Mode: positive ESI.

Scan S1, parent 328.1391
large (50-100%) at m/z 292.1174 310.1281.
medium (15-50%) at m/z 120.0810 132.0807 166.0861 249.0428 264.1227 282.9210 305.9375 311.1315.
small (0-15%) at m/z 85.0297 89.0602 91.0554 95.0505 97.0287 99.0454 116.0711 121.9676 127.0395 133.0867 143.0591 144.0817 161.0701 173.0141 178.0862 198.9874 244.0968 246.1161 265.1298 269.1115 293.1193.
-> C15H22NO7+; most likely C15H21NO7 as [M+H]+. No structure assigned. (p = 0.85). Retention 34 s.
Candidates for C15H21NO7 [M+H]+, with the chance of each: O=CC(NC(Cc1ccccc1)C(=O)O)C(O)C(O)C(O)CO (0.10); none of these (0.90)

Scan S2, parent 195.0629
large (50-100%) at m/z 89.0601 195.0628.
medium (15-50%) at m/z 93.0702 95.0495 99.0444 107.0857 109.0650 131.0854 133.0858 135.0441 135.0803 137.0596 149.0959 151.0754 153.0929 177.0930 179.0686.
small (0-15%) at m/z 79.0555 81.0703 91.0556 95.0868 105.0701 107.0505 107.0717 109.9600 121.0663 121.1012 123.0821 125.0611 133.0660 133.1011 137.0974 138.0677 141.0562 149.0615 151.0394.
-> Ion formula C8H12NaO4+; adduct and structure open. Another ion of the same compound would help confirm this. (p = 0.98). Retention 88 s.

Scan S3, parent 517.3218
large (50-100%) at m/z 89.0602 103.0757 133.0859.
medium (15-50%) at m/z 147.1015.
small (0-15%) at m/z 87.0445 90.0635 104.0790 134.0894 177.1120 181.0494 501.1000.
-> Ion formula C23H49O12+; adduct and structure open. (p = 0.99). Retention 156 s.

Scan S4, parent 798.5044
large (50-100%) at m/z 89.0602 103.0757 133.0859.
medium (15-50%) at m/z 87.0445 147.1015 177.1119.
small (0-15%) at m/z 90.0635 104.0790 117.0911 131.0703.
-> C35H76NO18+; most likely C35H72O18 as [M+NH4]+. No structure assigned. Likely class: Organooxygen compounds. (p = 0.93). Retention 177 s.
Candidates for C35H72O18 [M+NH4]+, with the chance of each: COCCOCCOCCOCCOCCOCCOCCOCCOCCOCCOCCOCCOCCOCCOCCOCCOCCO (0.45); COCCOCCOCCOCCOCC(COCCOCCOCCOCCOC)(COCCOCCOCCOCCOC)COCC(O)CO (0.04); none of these (0.51)

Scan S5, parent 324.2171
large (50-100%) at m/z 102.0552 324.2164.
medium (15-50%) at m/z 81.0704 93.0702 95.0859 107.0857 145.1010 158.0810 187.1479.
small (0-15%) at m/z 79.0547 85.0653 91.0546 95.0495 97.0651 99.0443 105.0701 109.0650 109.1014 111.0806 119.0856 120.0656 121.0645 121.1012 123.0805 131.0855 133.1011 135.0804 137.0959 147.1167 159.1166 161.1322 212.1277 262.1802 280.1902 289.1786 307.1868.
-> Ion formula probably C18H30NO4+. (p = 0.79). Retention 214 s.

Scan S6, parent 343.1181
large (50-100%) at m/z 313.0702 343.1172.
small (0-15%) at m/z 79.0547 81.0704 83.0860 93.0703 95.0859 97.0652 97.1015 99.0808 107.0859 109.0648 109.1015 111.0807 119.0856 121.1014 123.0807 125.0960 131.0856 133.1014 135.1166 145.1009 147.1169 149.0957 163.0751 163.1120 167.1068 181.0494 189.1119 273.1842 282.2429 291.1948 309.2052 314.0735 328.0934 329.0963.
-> C19H19O6+; most likely C19H18O6 as [M+H]+. No structure assigned. (p = 0.92). Retention 249 s.

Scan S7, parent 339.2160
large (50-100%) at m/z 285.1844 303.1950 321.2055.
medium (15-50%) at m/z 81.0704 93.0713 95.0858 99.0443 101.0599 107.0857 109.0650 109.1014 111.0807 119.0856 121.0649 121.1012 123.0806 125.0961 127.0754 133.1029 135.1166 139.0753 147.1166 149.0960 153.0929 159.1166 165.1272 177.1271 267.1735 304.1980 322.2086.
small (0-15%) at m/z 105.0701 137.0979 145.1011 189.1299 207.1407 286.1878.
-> Assigned ions: 321.2055 C19H29O4+, 303.1950 C19H27O3+. Ion formula C19H31O5+; adduct and structure open. (p = 0.99). Retention 261 s.

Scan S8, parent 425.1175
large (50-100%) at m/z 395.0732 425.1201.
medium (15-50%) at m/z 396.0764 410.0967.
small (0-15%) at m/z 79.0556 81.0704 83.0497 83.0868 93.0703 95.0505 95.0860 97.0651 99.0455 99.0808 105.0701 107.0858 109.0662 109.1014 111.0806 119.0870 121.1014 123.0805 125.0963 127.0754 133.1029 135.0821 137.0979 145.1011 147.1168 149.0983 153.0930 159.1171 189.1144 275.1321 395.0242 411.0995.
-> Fragment formulas: 395.0732 C19H16NaO8+, 107.0858 C8H11+, 95.0860 C7H11+, 93.0703 C7H9+. C21H22NaO8+; most likely C21H22O8 as [M+Na]+. No structure assigned. (p = 0.97). Retention 263 s.
Candidates for C21H22O8 [M+Na]+, with the chance of each: Nobiletin, COc1ccc(-c2cc(=O)c3c(OC)c(OC)c(OC)c(OC)c3o2)cc1OC (0.08); COc1ccc(OC)c(-c2cc(=O)c3c(OC)c(OC)c(OC)c(OC)c3o2)c1 (0.03); none of these (0.89)

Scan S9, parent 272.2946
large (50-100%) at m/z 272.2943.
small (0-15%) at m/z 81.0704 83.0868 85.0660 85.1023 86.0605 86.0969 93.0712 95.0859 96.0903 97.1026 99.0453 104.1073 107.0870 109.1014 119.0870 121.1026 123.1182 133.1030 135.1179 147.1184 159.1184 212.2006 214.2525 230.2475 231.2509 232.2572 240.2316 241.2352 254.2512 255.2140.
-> Peaks explained: 230.2475 C14H32NO+, 86.0969 C5H12N+. Ion formula C17H38NO+; adduct and structure open. (p = 0.99). Retention 291 s.
Candidates for C17H38NO [M]+, with the chance of each: dodecyl-(2-hydroxypropyl)-dimethylazanium, CCCCCCCCCCCC[N+](C)(C)CC(C)O (0.10); dodecyl-(3-hydroxypropyl)-dimethylazanium, CCCCCCCCCCCC[N+](C)(C)CCCO (0.03); none of these (0.87)

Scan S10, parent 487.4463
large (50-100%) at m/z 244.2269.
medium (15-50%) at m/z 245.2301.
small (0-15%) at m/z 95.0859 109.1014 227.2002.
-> Ion formula C28H59N2O4+; adduct and structure open. (p = 0.94). Retention 298 s.

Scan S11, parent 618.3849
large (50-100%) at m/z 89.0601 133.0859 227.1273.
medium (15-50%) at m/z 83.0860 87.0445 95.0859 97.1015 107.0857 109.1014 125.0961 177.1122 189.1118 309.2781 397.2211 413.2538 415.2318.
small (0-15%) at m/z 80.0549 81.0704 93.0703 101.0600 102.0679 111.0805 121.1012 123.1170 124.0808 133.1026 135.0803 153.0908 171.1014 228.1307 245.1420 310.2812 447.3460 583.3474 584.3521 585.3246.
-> C31H56NO11+; most likely C31H52O11 as [M+NH4]+. No structure assigned. (p = 0.93). Retention 307 s.

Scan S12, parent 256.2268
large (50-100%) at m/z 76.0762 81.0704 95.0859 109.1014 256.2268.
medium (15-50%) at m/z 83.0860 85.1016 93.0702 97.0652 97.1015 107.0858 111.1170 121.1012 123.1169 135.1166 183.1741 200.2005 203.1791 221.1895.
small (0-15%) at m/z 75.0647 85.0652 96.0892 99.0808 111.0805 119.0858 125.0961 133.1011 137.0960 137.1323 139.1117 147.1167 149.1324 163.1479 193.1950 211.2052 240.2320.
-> Fragment formulas: 109.1014 C8H13+, 95.0859 C7H11+, 83.0860 C6H11+, 81.0704 C6H9+. Ion formula C15H30NO2+; adduct and structure open. (p = 0.98). Retention 308 s.

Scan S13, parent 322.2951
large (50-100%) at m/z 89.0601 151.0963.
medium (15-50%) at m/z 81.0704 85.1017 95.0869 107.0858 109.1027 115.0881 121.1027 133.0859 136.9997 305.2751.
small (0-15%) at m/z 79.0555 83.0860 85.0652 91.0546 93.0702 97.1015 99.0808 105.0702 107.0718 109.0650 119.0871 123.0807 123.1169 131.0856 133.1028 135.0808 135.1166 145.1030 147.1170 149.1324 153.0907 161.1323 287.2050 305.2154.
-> C17H40NO4+; most likely C17H36O4 as [M+NH4]+. No structure assigned. Likely class: Organooxygen compounds. (p = 0.95). Retention 311 s.
Candidates for C17H36O4 [M+NH4]+, with the chance of each: 2-[2-(2-undecoxyethoxy)ethoxy]ethanol, CCCCCCCCCCCOCCOCCOCCO (0.47); none of these (0.53)

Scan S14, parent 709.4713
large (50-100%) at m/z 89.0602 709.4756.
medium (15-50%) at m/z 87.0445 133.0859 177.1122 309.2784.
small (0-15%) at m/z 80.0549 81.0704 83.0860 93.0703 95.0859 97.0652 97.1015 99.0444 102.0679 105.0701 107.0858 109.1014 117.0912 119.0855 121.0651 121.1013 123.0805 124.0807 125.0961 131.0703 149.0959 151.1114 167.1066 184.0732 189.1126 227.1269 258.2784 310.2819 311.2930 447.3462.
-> C34H70NaO13+; most likely C34H70O13 as [M+Na]+. No structure assigned. Likely class: Organooxygen compounds. Another ion of the same compound would help confirm this. (p = 0.90). Retention 312 s.

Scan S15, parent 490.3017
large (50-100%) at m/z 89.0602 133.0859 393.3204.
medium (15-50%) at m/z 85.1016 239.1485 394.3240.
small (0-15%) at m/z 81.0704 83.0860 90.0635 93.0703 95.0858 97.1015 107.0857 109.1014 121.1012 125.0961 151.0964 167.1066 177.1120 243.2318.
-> C21H48NO9S+; most likely C21H44O9S as [M+NH4]+. No structure assigned. Likely class: Organic sulfuric acids and derivatives. (p = 0.93). Retention 312 s.
Candidates for C21H44O9S [M+NH4]+, with the chance of each: CCCCCCCCCCCOCCOCCOCCOCCOCCOS(=O)(=O)O (in silico) (0.19); none of these (0.81)

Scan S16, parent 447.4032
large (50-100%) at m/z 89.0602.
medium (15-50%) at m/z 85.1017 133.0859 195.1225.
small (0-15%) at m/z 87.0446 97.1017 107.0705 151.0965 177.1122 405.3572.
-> C26H55O5+; most likely C26H54O5 as [M+H]+. No structure assigned. (p = 0.94). Retention 381 s.
Candidates for C26H54O5 [M+H]+, with the chance of each: 2-[2-[2-(2-octadecoxyethoxy)ethoxy]ethoxy]ethanol, CCCCCCCCCCCCCCCCCCOCCOCCOCCOCCO (0.49); none of these (0.51)

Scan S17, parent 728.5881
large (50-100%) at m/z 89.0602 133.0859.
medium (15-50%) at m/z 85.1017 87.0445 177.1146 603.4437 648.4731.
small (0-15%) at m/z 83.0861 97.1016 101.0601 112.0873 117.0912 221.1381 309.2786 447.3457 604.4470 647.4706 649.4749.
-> Ion formula C38H82NO11+; adduct and structure open. Likely class: Organooxygen compounds. (p = 0.99). Retention 381 s.

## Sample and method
Listed for the study as a whole: Homo sapiens, environmental samples
Acquired on: Orbitrap (Q-Exactive)
Study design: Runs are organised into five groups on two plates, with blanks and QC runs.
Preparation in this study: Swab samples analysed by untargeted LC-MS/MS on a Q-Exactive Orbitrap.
Run details: material: swab
